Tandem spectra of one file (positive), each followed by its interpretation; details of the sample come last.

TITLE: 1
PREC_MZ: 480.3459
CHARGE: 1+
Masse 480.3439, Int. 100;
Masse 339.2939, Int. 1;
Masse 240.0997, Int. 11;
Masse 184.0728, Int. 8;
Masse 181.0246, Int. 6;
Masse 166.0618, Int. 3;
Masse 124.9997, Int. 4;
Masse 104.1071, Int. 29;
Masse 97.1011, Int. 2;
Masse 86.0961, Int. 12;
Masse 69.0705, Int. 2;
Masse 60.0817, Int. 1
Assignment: C24H51NO6P+; most likely C24H50NO6P as [M+H]+. No structure assigned. Confidence 0.94. RT 12.0 min.
Peak formulas, by exact mass: m/z 480.3439 precursor; m/z 240.0997 C8H19NO5P+; m/z 184.0728 C5H15NO4P+; m/z 166.0618 C5H13NO3P+; m/z 124.9997 C2H6O4P+; m/z 104.1071 C5H14NO+; m/z 97.1011 C7H13+; m/z 86.0961 C5H12N+; m/z 69.0705 C5H9+

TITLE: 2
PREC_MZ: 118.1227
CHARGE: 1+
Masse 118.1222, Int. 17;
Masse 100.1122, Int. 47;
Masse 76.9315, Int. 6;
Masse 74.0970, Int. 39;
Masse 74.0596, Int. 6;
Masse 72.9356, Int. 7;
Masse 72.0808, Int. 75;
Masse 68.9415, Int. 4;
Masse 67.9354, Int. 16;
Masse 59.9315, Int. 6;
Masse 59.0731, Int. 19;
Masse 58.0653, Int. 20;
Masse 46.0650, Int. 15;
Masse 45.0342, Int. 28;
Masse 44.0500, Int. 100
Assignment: Neutral formula C6H15NO ([M+H]+); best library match N,N-Diethylethanolamine, SMILES CCN(CC)CCO. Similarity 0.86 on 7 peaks. RT 12.5 min.
Peak formulas, by exact mass: m/z 118.1222 precursor; m/z 100.1122 C6H14N+; m/z 74.0970 C4H12N+; m/z 72.0808 C4H10N+; m/z 58.0653 C3H8N+; m/z 46.0650 C2H8N+; m/z 45.0342 C2H5O+; m/z 44.0500 C2H6N+

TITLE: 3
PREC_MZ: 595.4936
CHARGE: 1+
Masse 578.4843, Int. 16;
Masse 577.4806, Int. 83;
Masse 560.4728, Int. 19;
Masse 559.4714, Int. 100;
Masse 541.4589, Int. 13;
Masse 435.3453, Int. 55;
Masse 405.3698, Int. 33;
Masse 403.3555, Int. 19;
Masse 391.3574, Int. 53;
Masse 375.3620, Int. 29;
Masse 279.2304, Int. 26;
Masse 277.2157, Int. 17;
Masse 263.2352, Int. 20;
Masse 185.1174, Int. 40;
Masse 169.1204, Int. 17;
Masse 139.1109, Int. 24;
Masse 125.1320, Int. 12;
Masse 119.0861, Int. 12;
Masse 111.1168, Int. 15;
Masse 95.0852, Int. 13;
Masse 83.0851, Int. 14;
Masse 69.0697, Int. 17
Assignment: Composition C36H67O6+; not identified further. Confidence 0.95. RT 12.5 min.
Peak formulas, by exact mass: m/z 577.4806 C36H65O5+; m/z 559.4714 C36H63O4+; m/z 541.4589 C36H61O3+; m/z 435.3453 C27H47O4+; m/z 403.3555 C27H47O2+; m/z 391.3574 C26H47O2+; m/z 375.3620 C26H47O+; m/z 279.2304 C18H31O2+; m/z 277.2157 C18H29O2+; m/z 263.2352 C18H31O+; m/z 185.1174 C10H17O3+; m/z 139.1109 C9H15O+; m/z 125.1320 C9H17+; m/z 119.0861 C9H11+; m/z 111.1168 C8H15+; m/z 95.0852 C7H11+; m/z 83.0851 C6H11+; m/z 69.0697 C5H9+

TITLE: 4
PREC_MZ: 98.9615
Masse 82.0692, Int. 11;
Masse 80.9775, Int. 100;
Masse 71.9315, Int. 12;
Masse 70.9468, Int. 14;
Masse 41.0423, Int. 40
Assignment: No confident match or formula. RT 12.6 min.

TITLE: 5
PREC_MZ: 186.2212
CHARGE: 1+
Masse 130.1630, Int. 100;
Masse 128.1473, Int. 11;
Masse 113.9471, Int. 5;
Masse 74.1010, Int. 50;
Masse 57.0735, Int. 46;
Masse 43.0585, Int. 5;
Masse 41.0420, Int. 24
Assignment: No confident match or formula. RT 12.6 min.

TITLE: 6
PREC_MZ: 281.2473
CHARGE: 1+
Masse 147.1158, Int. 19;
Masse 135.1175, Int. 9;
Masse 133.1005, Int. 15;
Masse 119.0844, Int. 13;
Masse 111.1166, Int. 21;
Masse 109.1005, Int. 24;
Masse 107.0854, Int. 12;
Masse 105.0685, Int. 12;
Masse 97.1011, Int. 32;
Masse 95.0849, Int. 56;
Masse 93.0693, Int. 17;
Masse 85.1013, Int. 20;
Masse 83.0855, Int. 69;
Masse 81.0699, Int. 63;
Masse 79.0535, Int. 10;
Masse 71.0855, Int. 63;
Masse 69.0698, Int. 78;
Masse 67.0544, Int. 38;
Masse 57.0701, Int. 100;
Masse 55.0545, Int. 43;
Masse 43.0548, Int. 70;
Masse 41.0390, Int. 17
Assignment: Composition C18H33O2+; not identified further. Confidence 1.00. RT 12.7 min.
Peak formulas, by exact mass: m/z 147.1158 C11H15+; m/z 135.1175 C10H15+; m/z 133.1005 C10H13+; m/z 119.0844 C9H11+; m/z 111.1166 C8H15+; m/z 109.1005 C8H13+; m/z 107.0854 C8H11+; m/z 97.1011 C7H13+; m/z 95.0849 C7H11+; m/z 93.0693 C7H9+; m/z 85.1013 C6H13+; m/z 83.0855 C6H11+; m/z 81.0699 C6H9+; m/z 79.0535 C6H7+; m/z 71.0855 C5H11+; m/z 69.0698 C5H9+; m/z 67.0544 C5H7+; m/z 57.0701 C4H9+; m/z 55.0545 C4H7+; m/z 43.0548 C3H7+; m/z 41.0390 C3H5+

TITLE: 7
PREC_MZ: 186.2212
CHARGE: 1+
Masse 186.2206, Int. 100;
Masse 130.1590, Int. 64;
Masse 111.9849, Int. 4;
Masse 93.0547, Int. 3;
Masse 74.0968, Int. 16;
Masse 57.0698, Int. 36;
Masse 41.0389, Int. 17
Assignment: Composition C12H28N+; not identified further. Confidence 1.00. RT 12.8 min.
Peak formulas, by exact mass: m/z 186.2206 precursor; m/z 130.1590 C8H20N+; m/z 74.0968 C4H12N+; m/z 57.0698 C4H9+; m/z 41.0389 C3H5+

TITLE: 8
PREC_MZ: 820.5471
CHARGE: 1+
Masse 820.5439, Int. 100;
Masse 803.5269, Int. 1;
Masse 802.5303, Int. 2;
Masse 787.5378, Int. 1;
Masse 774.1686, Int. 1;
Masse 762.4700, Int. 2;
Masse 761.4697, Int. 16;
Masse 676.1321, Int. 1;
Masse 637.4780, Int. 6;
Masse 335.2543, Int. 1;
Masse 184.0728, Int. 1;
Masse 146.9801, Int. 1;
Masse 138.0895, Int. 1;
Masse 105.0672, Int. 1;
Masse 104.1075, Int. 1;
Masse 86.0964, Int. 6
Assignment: C44H80NNaO9P+; most likely C44H80NO9P as [M+Na]+. No structure assigned. Confidence 0.91. RT 12.8 min.
Peak formulas, by exact mass: m/z 820.5439 precursor; m/z 762.4700 C40H70NNaO9P+; m/z 761.4697 C41H71NaO9P+; m/z 335.2543 C19H36NaO3+; m/z 138.0895 C6H13NNaO+; m/z 104.1075 C5H14NO+; m/z 86.0964 C5H12N+

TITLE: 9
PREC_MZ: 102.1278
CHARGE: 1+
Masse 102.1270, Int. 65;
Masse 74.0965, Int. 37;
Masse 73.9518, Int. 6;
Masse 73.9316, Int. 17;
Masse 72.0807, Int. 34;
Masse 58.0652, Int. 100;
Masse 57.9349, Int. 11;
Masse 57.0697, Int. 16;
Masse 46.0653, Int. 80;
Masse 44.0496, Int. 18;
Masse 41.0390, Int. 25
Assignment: C6H16N+; most likely C6H15N as [M+H]+. No structure assigned. Confidence 0.97. RT 12.9 min.
Structure candidates for C6H15N [M+H]+, most likely first: 47% Triethylamine, CCN(CC)CC; 53% something else
Peak formulas, by exact mass: m/z 102.1270 precursor; m/z 74.0965 C4H12N+; m/z 72.0807 C4H10N+; m/z 58.0652 C3H8N+; m/z 57.0697 C4H9+; m/z 46.0653 C2H8N+; m/z 44.0496 C2H6N+; m/z 41.0390 C3H5+

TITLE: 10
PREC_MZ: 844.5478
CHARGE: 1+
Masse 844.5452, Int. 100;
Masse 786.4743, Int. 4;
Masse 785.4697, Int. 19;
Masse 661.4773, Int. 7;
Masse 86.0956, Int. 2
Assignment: [M+Na]+ of PC 38:6;O, C46H80NO9P. Confidence 0.94. RT 13.0 min.
Peak formulas, by exact mass: m/z 844.5452 precursor; m/z 785.4697 C43H71NaO9P+; m/z 86.0956 C5H12N+

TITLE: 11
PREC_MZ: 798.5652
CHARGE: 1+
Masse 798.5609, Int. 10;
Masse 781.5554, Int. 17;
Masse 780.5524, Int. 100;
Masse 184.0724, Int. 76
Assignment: [M+H]+ of PC 36:4;O, C44H80NO9P. Confidence 0.93. RT 13.1 min.
Peak formulas, by exact mass: m/z 798.5609 precursor; m/z 780.5524 C44H79NO8P+; m/z 184.0724 C5H15NO4P+

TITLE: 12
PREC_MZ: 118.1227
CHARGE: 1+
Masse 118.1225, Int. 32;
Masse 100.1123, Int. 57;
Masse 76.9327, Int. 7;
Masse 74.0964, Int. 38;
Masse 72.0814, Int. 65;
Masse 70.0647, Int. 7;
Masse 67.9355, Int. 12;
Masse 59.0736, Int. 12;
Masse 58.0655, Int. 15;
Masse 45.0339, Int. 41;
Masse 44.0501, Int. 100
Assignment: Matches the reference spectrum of N,N-Diethylethanolamine. Formula C6H15NO, ion [M+H]+, structure CCN(CC)CCO. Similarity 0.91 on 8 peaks. RT 13.1 min.
Peak formulas, by exact mass: m/z 118.1225 precursor; m/z 100.1123 C6H14N+; m/z 74.0964 C4H12N+; m/z 72.0814 C4H10N+; m/z 70.0647 C4H8N+; m/z 58.0655 C3H8N+; m/z 45.0339 C2H5O+; m/z 44.0501 C2H6N+

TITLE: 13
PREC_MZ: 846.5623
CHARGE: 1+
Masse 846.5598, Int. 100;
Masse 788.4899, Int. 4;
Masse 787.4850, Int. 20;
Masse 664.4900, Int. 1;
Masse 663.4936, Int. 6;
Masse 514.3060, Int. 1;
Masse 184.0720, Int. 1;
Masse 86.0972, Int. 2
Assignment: [M+Na]+ of PC 38:5;O, C46H82NO9P. Confidence 0.95. RT 13.1 min.
Peak formulas, by exact mass: m/z 846.5598 precursor; m/z 787.4850 C43H73NaO9P+; m/z 514.3060 C28H46NNaO4P+; m/z 86.0972 C5H12N+

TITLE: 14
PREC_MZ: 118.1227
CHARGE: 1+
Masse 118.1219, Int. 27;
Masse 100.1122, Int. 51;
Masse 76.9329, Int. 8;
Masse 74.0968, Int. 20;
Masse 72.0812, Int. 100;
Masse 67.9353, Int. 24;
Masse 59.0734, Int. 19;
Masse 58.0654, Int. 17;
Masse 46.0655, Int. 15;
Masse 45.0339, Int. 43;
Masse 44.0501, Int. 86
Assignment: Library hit: N,N-Diethylethanolamine; C6H15NO; [M+H]+; CCN(CC)CCO. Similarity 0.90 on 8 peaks. RT 13.2 min.
Peak formulas, by exact mass: m/z 118.1219 precursor; m/z 100.1122 C6H14N+; m/z 74.0968 C4H12N+; m/z 72.0812 C4H10N+; m/z 58.0654 C3H8N+; m/z 46.0655 C2H8N+; m/z 45.0339 C2H5O+; m/z 44.0501 C2H6N+

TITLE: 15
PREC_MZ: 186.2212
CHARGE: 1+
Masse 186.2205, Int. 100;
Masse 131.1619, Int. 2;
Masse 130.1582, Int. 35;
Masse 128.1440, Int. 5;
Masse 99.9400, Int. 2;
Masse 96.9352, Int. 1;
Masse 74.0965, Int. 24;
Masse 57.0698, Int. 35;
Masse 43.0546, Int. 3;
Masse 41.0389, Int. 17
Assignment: Composition C12H28N+; not identified further. Confidence 1.00. RT 13.3 min.
Peak formulas, by exact mass: m/z 186.2205 precursor; m/z 130.1582 C8H20N+; m/z 128.1440 C8H18N+; m/z 74.0965 C4H12N+; m/z 57.0698 C4H9+; m/z 43.0546 C3H7+; m/z 41.0389 C3H5+

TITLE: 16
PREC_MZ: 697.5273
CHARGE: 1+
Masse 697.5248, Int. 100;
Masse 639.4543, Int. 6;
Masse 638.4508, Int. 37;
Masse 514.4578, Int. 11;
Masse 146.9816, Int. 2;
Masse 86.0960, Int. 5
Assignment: [M+Na]+ of SM 32:1;O2, C37H75N2O6P. Confidence 0.92. RT 13.5 min.
Peak formulas, by exact mass: m/z 697.5248 precursor; m/z 638.4508 C34H66NNaO6P+; m/z 514.4578 C32H61NNaO2+; m/z 146.9816 C2H5NaO4P+; m/z 86.0960 C5H12N+

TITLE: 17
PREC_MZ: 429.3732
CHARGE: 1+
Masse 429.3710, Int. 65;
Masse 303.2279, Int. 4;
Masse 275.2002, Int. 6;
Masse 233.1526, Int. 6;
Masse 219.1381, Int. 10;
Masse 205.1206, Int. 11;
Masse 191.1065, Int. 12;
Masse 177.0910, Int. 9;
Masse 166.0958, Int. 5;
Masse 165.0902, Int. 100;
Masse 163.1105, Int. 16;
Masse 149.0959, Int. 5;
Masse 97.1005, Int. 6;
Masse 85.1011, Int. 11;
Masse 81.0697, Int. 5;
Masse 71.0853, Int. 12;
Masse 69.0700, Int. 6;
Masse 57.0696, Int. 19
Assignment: Composition C29H49O2+; not identified further. Confidence 0.99. RT 13.5 min.
Structure candidates, most likely first: 12% Cc1c(C)c2c(c(C)c1O)C=CC(C)(CCCC(C)CCCC(C)CCCC(C)C)O2 as [M+H]+; 9% Tocopherylquinone, CC1=C(C)C(=O)C(CCC(C)(O)CCCC(C)CCCC(C)CCCC(C)C)=C(C)C1=O as [M+H-H2O]+; 4% Cc1c(C)c2c(c(C)c1O)CCC(C)(CCCC(C)CCCC(C)CCCC(C)(C)O)O2 as [M+H-H2O]+; 3% 13-hydroxy-alpha-tocopherol, Cc1c(C)c2c(c(C)c1O)CCC(C)(CCCC(C)CCCC(C)CCCC(C)CO)O2 as [M+H-H2O]+; 72% something else
Peak formulas, by exact mass: m/z 429.3710 precursor; m/z 275.2002 C18H27O2+; m/z 233.1526 C15H21O2+; m/z 219.1381 C14H19O2+; m/z 191.1065 C12H15O2+; m/z 177.0910 C11H13O2+; m/z 165.0902 C10H13O2+; m/z 163.1105 C11H15O+; m/z 149.0959 C10H13O+; m/z 97.1005 C7H13+; m/z 85.1011 C6H13+; m/z 81.0697 C6H9+; m/z 71.0853 C5H11+; m/z 69.0700 C5H9+; m/z 57.0696 C4H9+

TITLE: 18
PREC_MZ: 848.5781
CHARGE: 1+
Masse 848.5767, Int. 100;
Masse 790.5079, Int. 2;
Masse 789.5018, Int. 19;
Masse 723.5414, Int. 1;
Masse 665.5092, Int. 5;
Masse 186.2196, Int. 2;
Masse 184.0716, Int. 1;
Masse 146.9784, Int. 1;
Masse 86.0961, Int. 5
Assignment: [M+Na]+ of PC 38:4;O, C46H84NO9P. Confidence 0.96. RT 13.5 min.
Peak formulas, by exact mass: m/z 848.5767 precursor; m/z 789.5018 C43H75NaO9P+; m/z 86.0961 C5H12N+

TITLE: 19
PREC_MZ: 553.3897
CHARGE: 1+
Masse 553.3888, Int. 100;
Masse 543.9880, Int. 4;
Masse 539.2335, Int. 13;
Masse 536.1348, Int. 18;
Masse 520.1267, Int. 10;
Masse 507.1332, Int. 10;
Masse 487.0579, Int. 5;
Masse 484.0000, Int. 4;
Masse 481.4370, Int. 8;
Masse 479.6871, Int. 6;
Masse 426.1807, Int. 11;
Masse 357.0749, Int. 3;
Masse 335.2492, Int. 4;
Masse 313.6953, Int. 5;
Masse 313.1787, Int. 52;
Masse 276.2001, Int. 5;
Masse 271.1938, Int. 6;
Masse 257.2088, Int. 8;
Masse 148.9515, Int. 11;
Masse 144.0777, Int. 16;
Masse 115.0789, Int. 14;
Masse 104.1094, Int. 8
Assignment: No confident match or formula. RT 13.5 min.

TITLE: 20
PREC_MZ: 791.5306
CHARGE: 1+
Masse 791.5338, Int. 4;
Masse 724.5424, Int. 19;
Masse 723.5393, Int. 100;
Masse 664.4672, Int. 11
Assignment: Unknown. RT 13.6 min.

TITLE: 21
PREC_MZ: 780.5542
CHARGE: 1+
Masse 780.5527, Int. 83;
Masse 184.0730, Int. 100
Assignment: C44H79NO8P+; most likely C44H78NO8P as [M+H]+. No structure assigned. Class: Glycerophospholipids. Confidence 1.00. RT 13.8 min.
Peak formulas, by exact mass: m/z 780.5527 precursor; m/z 184.0730 C5H15NO4P+

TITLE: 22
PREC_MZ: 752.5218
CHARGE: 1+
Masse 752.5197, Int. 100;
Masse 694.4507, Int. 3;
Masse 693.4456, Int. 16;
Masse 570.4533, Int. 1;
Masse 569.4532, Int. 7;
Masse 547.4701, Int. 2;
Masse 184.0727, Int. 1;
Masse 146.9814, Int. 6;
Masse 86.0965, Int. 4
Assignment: Composition C40H76NNaO8P+; not identified further. Confidence 0.98. RT 13.8 min.
Peak formulas, by exact mass: m/z 752.5197 precursor; m/z 693.4456 C37H67NaO8P+; m/z 146.9814 C2H5NaO4P+; m/z 86.0965 C5H12N+

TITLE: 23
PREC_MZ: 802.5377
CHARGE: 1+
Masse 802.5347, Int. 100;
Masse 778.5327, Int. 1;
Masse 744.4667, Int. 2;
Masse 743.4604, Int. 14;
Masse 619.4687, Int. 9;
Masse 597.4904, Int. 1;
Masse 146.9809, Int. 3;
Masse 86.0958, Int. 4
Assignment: [M+Na]+ of PC 36:5, C44H78NO8P. Confidence 0.94. RT 13.9 min.
Peak formulas, by exact mass: m/z 802.5347 precursor; m/z 743.4604 C41H69NaO8P+; m/z 146.9809 C2H5NaO4P+; m/z 86.0958 C5H12N+

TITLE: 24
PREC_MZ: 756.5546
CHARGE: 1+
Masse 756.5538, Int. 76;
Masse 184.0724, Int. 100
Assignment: C42H79NO8P+; most likely C42H78NO8P as [M+H]+. No structure assigned. Confidence 0.95. RT 13.9 min.
Peak formulas, by exact mass: m/z 756.5538 precursor; m/z 184.0724 C5H15NO4P+

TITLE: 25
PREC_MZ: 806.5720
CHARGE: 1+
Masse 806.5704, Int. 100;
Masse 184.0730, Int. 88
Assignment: [M+H]+ of PC 38:6, C46H80NO8P. Confidence 0.94. RT 14.2 min.
Peak formulas, by exact mass: m/z 806.5704 precursor; m/z 184.0730 C5H15NO4P+

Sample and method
Source: Homo sapiens
MS platform: 6545 Q-TOF LC/MS
Study: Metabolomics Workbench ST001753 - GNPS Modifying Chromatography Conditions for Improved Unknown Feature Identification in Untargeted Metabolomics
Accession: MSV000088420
